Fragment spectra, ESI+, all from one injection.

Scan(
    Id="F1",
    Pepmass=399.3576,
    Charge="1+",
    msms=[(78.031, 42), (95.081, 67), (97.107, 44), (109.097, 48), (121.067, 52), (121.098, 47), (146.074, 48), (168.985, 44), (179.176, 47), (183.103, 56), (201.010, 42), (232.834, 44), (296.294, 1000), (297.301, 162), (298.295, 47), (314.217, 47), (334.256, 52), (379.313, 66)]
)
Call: C23H47N2O3+; most likely C23H46N2O3 as [M+H]+. No structure assigned. Likely class: Carboxylic acids and derivatives. (p = 0.94). Retention 6.7 min.
Possible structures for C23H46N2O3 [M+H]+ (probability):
- pendecamaine, CCCCCCCCCCCCCCCC(=O)NCCC[N+](C)(C)CC(=O)[O-], p=50%
- none of these, p=50%

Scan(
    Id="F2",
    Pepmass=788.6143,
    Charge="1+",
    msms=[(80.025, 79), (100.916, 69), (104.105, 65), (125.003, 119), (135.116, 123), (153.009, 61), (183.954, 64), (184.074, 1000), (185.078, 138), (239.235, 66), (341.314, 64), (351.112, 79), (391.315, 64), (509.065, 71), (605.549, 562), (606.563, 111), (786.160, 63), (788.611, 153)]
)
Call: phosphatidylcholine; PC 36:1; C44H86NO8P; [M+H]+. Retention 9.0 min.

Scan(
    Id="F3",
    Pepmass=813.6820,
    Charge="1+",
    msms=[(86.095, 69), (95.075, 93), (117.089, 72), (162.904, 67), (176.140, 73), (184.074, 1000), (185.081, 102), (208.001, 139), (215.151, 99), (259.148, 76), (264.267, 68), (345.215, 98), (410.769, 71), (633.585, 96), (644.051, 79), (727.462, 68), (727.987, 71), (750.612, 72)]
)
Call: SM 42:2;O2, C47H93N2O6P, [M+H]+; sphingomyelin by its class-specific fragments. Retention 10.2 min.

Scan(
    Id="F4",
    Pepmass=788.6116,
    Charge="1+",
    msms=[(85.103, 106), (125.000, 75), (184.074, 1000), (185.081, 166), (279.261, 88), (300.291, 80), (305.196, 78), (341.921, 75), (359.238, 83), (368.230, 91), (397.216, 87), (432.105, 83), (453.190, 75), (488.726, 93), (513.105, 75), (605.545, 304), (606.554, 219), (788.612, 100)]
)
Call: Level 3: PC 36:1 | C44H86NO8P | [M+H]+. Retention 8.3 min.

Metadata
Organism or sample type: Mus musculus
Mass spectrometer: maXis
Study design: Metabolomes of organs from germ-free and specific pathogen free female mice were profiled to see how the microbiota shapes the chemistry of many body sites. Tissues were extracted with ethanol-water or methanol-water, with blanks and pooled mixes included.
Sex: female
Extract: ethanol-water (9:1)
Health: healthy
Method: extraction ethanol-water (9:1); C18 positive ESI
Genotype: specific pathogen free
Dataset: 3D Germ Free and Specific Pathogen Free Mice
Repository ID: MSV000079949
